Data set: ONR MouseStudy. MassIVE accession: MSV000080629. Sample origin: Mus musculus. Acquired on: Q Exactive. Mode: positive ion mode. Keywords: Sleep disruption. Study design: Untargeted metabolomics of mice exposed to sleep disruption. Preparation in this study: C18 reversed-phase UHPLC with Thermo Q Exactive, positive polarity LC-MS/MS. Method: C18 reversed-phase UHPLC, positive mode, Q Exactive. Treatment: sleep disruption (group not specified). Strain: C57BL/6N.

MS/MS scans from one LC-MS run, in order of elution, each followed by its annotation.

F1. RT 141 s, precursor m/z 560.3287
89.060   1.000 C4H9O2+; 133.086   0.552; 87.044   0.374 C4H7O2+; 99.044   0.329 C5H7O2+; 70.065   0.214; 111.044   0.210 C6H7O2+; 155.070   0.209 C8H11O3+; 86.096   0.178; 72.081   0.146; 118.086   0.136;
177.112   0.121 C8H17O4+; 69.034   0.117 C4H5O+; 83.049   0.114 C5H7O+; 84.081   0.112; 162.055   0.109 C9H8NO2+; 543.299   0.107 C24H47O13+; 116.070   0.090; 173.081   0.070 C8H13O4+; 129.102   0.069; 447.345   0.058;
110.071   0.042; 73.029   0.041 C3H5O2+; 136.076   0.041; 84.045   0.040; 305.159   0.039; 140.069   0.038; 95.049   0.038; 125.059   0.036; 195.123   0.036; 213.124   0.034;
544.307   0.033; 137.059   0.029; 134.089   0.029; 131.070   0.028; 239.150   0.024; 167.070   0.024
ID: Composition C24H50NO13+; not identified further. Estimated probability 0.99.

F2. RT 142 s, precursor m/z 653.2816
452.218   1.000; 311.138   0.984; 164.071   0.605 C9H10NO2+; 312.144   0.319; 453.221   0.301; 337.118   0.299; 287.138   0.297 C16H19N2O3+; 140.071   0.286 C7H10NO2+; 148.076   0.259 C9H10NO+; 166.086   0.242 C9H12NO2+;
327.133   0.213; 338.124   0.165; 305.149   0.141; 468.213   0.133; 339.133   0.106; 313.153   0.101; 142.086   0.081 C7H12NO2+; 309.122   0.067; 478.196   0.062; 299.139   0.061;
310.129   0.060 C15H20NO6+; 124.076   0.059 C7H10NO+; 288.143   0.058; 297.123   0.054; 122.060   0.054 C7H8NO+; 635.275   0.053 C36H38F3N2O5+; 239.117   0.051 C15H15N2O+; 313.117   0.051; 165.074   0.050; 86.096   0.048 C5H12N+;
70.065   0.047 C4H8N+; 84.081   0.045 C5H10N+; 353.113   0.044; 261.124   0.044; 494.193   0.043 C29H27F3NO3+; 136.075   0.042 C8H10NO+
ID: Formula C36H39F3N2O6 ([M+H]+), rings plus double bonds: 17. No structure assigned.

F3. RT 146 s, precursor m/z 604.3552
89.060   1.000 C4H9O2+; 133.086   0.508; 87.044   0.355 C4H7O2+; 99.044   0.323 C5H7O2+; 155.070   0.185 C8H11O3+; 111.044   0.182 C6H7O2+; 69.034   0.125 C4H5O+; 177.112   0.116 C8H17O4+; 83.049   0.086 C5H7O+; 125.060   0.085 C7H9O2+;
70.065   0.070; 587.329   0.059 C26H51O14+; 173.081   0.057 C8H13O4+; 86.096   0.055; 131.070   0.047 C6H11O3+; 90.063   0.042; 73.029   0.041 C3H5O2+; 195.123   0.038; 84.081   0.038; 129.055   0.038;
95.049   0.037; 287.148   0.036; 81.034   0.035; 107.070   0.034; 72.081   0.034; 137.060   0.033; 447.346   0.032; 199.096   0.031; 588.330   0.031; 257.089   0.029;
116.071   0.029; 243.122   0.028; 239.149   0.028; 305.157   0.028; 134.089   0.026; 175.097   0.026
ID: C26H54NO14+; most likely C26H50O14 as [M+NH4]+. No structure assigned. Estimated probability 0.95.

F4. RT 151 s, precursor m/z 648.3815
89.060   1.000 C4H9O2+; 133.086   0.601; 87.044   0.346 C4H7O2+; 99.044   0.306 C5H7O2+; 155.070   0.183 C8H11O3+; 111.044   0.177 C6H7O2+; 177.112   0.126 C8H17O4+; 69.034   0.125 C4H5O+; 70.065   0.106; 84.081   0.073;
173.081   0.073 C8H13O4+; 83.049   0.069 C5H7O+; 131.070   0.068 C6H11O3+; 125.060   0.068 C7H9O2+; 86.097   0.065; 137.059   0.057 C8H9O2+; 73.029   0.056 C3H5O2+; 90.063   0.044; 199.097   0.044 C10H15O4+; 447.348   0.042;
95.049   0.042 C6H7O+; 129.054   0.040 C6H9O3+; 261.133   0.023; 72.081   0.023; 631.350   0.021; 113.060   0.020; 116.071   0.020; 287.149   0.019; 73.065   0.019; 102.055   0.018;
81.034   0.018; 156.075   0.018; 175.096   0.017; 151.097   0.017; 84.045   0.016; 85.028   0.016
ID: C28H58NO15+; most likely C28H54O15 as [M+NH4]+. No structure assigned. Estimated probability 0.95.
Ranked candidates for C28H54O15 [M+NH4]+: OCCOCCOCCOCCOCCOCCOC1COC2C(OCCOCCOCCOCCOCCO)COC12 (in silico): 14%; not listed: 86%

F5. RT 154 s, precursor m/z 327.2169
95.086   1.000 C7H11+; 123.081   0.582 C8H11O+; 189.112   0.475 C9H17O4+; 221.154   0.445 C14H21O2+; 141.091   0.412 C8H13O2+; 57.034   0.383 C3H5O+; 125.096   0.379 C8H13O+; 291.194   0.376 C18H27O3+; 308.195   0.329; 81.070   0.328 C6H9+;
93.070   0.320 C7H9+; 273.185   0.314 C18H25O2+; 84.081   0.288; 121.101   0.284; 86.097   0.280; 79.055   0.271 C6H7+; 97.101   0.263 C7H13+; 67.055   0.258 C5H7+; 107.085   0.248 C8H11+; 71.050   0.228 C4H7O+;
69.070   0.206 C5H9+; 131.085   0.205 C10H11+; 114.067   0.191; 105.070   0.186 C8H9+; 202.108   0.179; 136.076   0.178; 55.055   0.160 C4H7+; 97.065   0.157 C6H9O+; 133.102   0.151; 70.066   0.150;
119.086   0.149 C9H11+; 309.205   0.148 C18H29O4+; 81.034   0.146 C5H5O+; 123.117   0.146 C9H15+; 95.050   0.138 C6H7O+; 145.102   0.137 C11H13+
ID: Level 4: C18H31O5+.

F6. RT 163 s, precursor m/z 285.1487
133.065   1.000 C9H9O+; 173.096   0.285 C12H13O+; 147.080   0.270 C10H11O+; 239.107   0.209 C16H15O2+; 107.049   0.122 C7H7O+; 121.065   0.118 C8H9O+; 191.107   0.108 C12H15O2+; 134.068   0.098; 84.081   0.087; 267.137   0.066 C18H19O2+;
105.070   0.062 C8H9+; 93.070   0.061 C7H9+; 81.070   0.060 C6H9+; 145.065   0.056 C10H9O+; 267.102   0.050; 225.091   0.048 C15H13O2+; 240.109   0.045; 95.086   0.044 C7H11+; 70.065   0.043; 110.071   0.041;
79.055   0.039; 107.085   0.039; 261.042   0.038; 186.149   0.038; 86.097   0.025; 268.202   0.025; 145.101   0.024; 174.099   0.023; 249.149   0.023; 221.096   0.023;
72.081   0.022; 245.069   0.022; 123.080   0.022; 109.101   0.022; 91.054   0.021; 69.070   0.021
ID: Composition C18H21O3+; not identified further. Estimated probability 1.00.

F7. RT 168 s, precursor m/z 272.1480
179.107   1.000 C11H15O2+; 151.112   0.940 C10H15O+; 254.139   0.184 C13H20NO4+; 180.110   0.162; 107.086   0.147 C8H11+; 133.101   0.136; 152.115   0.123; 123.117   0.094 C9H15+; 95.086   0.078 C7H11+; 81.070   0.077 C6H9+;
93.070   0.070 C7H9+; 253.195   0.069; 109.101   0.065 C8H13+; 272.149   0.062 C13H22NO5+ (precursor); 76.040   0.062 C2H6NO2+; 127.076   0.047 C7H11O2+; 226.144   0.046 C12H20NO3+; 145.101   0.046 C11H13+; 110.060   0.045 C6H8NO+; 208.133   0.042 C12H18NO2+;
131.086   0.041 C10H11+; 161.096   0.041 C11H13O+; 135.117   0.040; 123.081   0.039; 109.065   0.038; 105.070   0.037; 255.142   0.036; 119.086   0.035; 159.117   0.034; 157.101   0.034;
112.076   0.033; 121.101   0.033; 91.054   0.032; 215.070   0.030; 84.081   0.030; 147.117   0.030
ID: C13H22NO5+; most likely C13H21NO5 as [M+H]+. No structure assigned. Likely class: Carboxylic acids and derivatives. Estimated probability 0.88.

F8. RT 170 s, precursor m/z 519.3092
126.022   1.000 C2H8NO3S+; 466.262   0.605 C25H40NO5S+; 323.237   0.290; 467.266   0.213; 448.251   0.210 C25H38NO4S+; 271.060   0.154; 281.226   0.132 C21H29+; 341.248   0.124 C23H33O2+; 159.117   0.114 C12H15+; 305.226   0.107;
161.133   0.092 C12H17+; 70.065   0.090 C4H8N+; 484.271   0.077 C25H42NO6S+; 95.085   0.076 C7H11+; 148.004   0.076; 324.240   0.075; 107.085   0.072 C8H11+; 86.096   0.071 C5H12N+; 109.101   0.070 C8H13+; 84.081   0.068 C5H10N+;
133.101   0.064; 199.148   0.060 C15H19+; 147.116   0.059 C11H15+; 81.070   0.057 C6H9+; 295.242   0.052 C22H31+; 72.081   0.052 C4H10N+; 449.253   0.051; 180.102   0.050 C10H14NO2+; 121.101   0.048; 116.071   0.048 C5H10NO2+;
145.102   0.047 C11H13+; 175.148   0.047 C13H19+; 157.101   0.044 C12H13+; 213.163   0.044 C16H21+; 173.132   0.043 C13H17+; 135.117   0.042 C10H15+
ID: C25H47N2O7S+; most likely C25H43NO7S as [M+NH4]+. No structure assigned. Likely class: Steroids and steroid derivatives. Estimated probability 0.94.
Ranked candidates for C25H43NO7S [M+NH4]+: CC(CC(=O)NCCS(=O)(=O)O)C1CCC2C3C(O)CC4CC(O)CCC4(C)C3CC(O)C12C: 16%; CC(CC(=O)NCCS(=O)(=O)O)C1CCC2C3C(O)C(O)C4CC(O)CCC4(C)C3CCC12C (in silico): 12%; CC12CCC(O)CC1CC(O)C1C2CC(O)C2(C)C(CCCC(=O)NCCS(=O)(=O)O)CCC12: 4%; not listed: 68%

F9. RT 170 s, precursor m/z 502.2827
126.022   1.000 C2H8NO3S+; 118.086   0.360 C5H12NO2+; 323.237   0.329 C23H31O+; 466.262   0.237 C25H40NO5S+; 386.185   0.218; 281.226   0.159; 448.253   0.145 C25H38NO4S+; 159.117   0.123 C12H15+; 161.132   0.119 C12H17+; 305.226   0.117 C23H29+;
341.248   0.106 C23H33O2+; 324.239   0.105; 95.085   0.098 C7H11+; 86.096   0.090 C5H12N+; 133.101   0.080; 185.133   0.078 C14H17+; 467.262   0.077; 199.148   0.077 C15H19+; 84.081   0.076 C5H10N+; 173.133   0.072 C13H17+;
109.101   0.069 C8H13+; 81.070   0.069 C6H9+; 147.117   0.068 C11H15+; 70.065   0.067 C4H8N+; 121.101   0.067; 119.086   0.066 C9H11+; 93.070   0.065 C7H9+; 107.085   0.065 C8H11+; 72.081   0.061 C4H10N+; 140.068   0.061;
171.117   0.060 C13H15+; 135.117   0.059 C10H15+; 145.101   0.059 C11H13+; 295.242   0.058 C22H31+; 131.086   0.056 C10H11+; 387.189   0.056
ID: C25H44NO7S+; most likely C25H43NO7S as [M+H]+. No structure assigned. Likely class: Steroids and steroid derivatives. Estimated probability 0.95.
Ranked candidates for C25H43NO7S [M+H]+: CC(CC(=O)NCCS(=O)(=O)O)C1CCC2C3C(O)C(O)C4CC(O)CCC4(C)C3CCC12C (in silico): 13%; CC(CC(=O)NCCS(=O)(=O)O)C1CCC2C3C(O)CC4CC(O)CCC4(C)C3CC(O)C12C: 6%; CC12CCC(O)CC1CC(O)C1C2CCC2(C)C(C(CO)CC(=O)NCCS(=O)(=O)O)CCC12 (in silico): 3%; not listed: 78%

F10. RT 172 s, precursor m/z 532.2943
126.022   1.000 C2H8NO3S+; 335.236   0.430 C24H31O+; 208.064   0.404 C7H14NO4S+; 478.263   0.348 C26H40NO5S+; 353.248   0.242 C24H33O2+; 460.251   0.192 C26H38NO4S+; 496.272   0.155 C26H42NO6S+; 336.240   0.150; 196.027   0.139 C5H10NO5S+; 479.265   0.133;
211.149   0.126 C16H19+; 317.226   0.118 C24H29+; 159.117   0.086 C12H15+; 110.071   0.079; 253.159   0.077 C18H21O+; 95.085   0.076 C7H11+; 354.251   0.067; 225.164   0.066 C17H21+; 293.226   0.065; 461.255   0.062;
157.101   0.058 C12H13+; 209.132   0.056 C16H17+; 81.070   0.056 C6H9+; 156.077   0.056; 197.132   0.054 C15H17+; 133.101   0.054; 145.102   0.053 C11H13+; 497.275   0.053; 185.132   0.053 C14H17+; 86.096   0.052 C5H12N+;
173.133   0.051 C13H17+; 227.142   0.048 C16H19O+; 255.211   0.047 C19H27+; 70.065   0.046 C4H8N+; 261.164   0.045 C20H21+; 253.195   0.044 C19H25+
ID: Composition C26H46NO8S+; not identified further. Likely class: Steroids and steroid derivatives. Estimated probability 0.97.

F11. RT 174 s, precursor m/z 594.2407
126.022   1.000 C2H8NO3S+; 478.262   0.763 C22H40NO10+; 353.248   0.583 C24H33O2+; 335.237   0.330 C24H31O+; 479.265   0.246; 243.174   0.229 C17H23O+; 229.159   0.193 C16H21O+; 208.064   0.190 C7H14NO4S+; 354.251   0.167; 225.164   0.135 C17H21+;
211.148   0.128 C16H19+; 133.101   0.126; 123.080   0.095; 336.240   0.094; 119.085   0.093; 149.096   0.076 C10H13O+; 199.148   0.073; 175.112   0.072 C12H15O+; 147.117   0.067 C11H15+; 107.086   0.066 C8H11+;
460.252   0.063; 183.117   0.059; 317.226   0.059; 95.086   0.057; 231.174   0.053 C16H23O+; 125.096   0.053; 159.117   0.050 C12H15+; 311.200   0.050; 368.190   0.048; 213.164   0.048 C16H21+;
248.095   0.044; 496.272   0.044; 185.133   0.043; 230.162   0.043; 244.178   0.043; 201.164   0.043 C15H21+
ID: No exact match. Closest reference: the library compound, CC(CCC(=O)NCCS(=O)(=O)O)C1CCC2C3CCC4CC(OS(=O)(=O)O)CCC4(C)C3CC(O)C12C ([M+H]+ 580.2609), shifted by +13.9793 (+O -H2). That gives C26H43NO10S2 ([M+H]+). Treat the relationship as a lead only.

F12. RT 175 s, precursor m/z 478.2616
126.022   1.000 C2H8NO3S+; 353.248   0.570 C24H33O2+; 478.262   0.409 C26H40NO5S+ (precursor); 335.237   0.336 C24H31O+; 243.174   0.233 C17H23O+; 229.159   0.212 C16H21O+; 208.064   0.202 C7H14NO4S+; 133.101   0.191; 225.164   0.167 C17H21+; 354.251   0.150;
119.085   0.145 C9H11+; 123.081   0.130 C8H11O+; 211.149   0.121 C16H19+; 95.085   0.106 C7H11+; 145.101   0.102 C11H13+; 149.096   0.098 C10H13O+; 175.111   0.097 C12H15O+; 107.086   0.093 C8H11+; 147.117   0.088 C11H15+; 86.097   0.086 C5H12N+;
93.070   0.085 C7H9+; 70.065   0.076 C4H8N+; 125.096   0.074 C8H13O+; 81.070   0.072 C6H9+; 84.081   0.070 C5H10N+; 171.116   0.070 C13H15+; 199.148   0.068 C15H19+; 157.101   0.068 C12H13+; 121.101   0.066; 109.101   0.066 C8H13+;
159.116   0.065 C12H15+; 169.101   0.063 C13H13+; 180.101   0.062 C10H14NO2+; 368.190   0.062 C19H30NO4S+; 460.252   0.062 C26H38NO4S+; 215.143   0.062 C15H19O+
ID: Composition C26H40NO5S+; not identified further. Likely class: Steroids and steroid derivatives. May be an in-source fragment. Estimated probability 0.99.
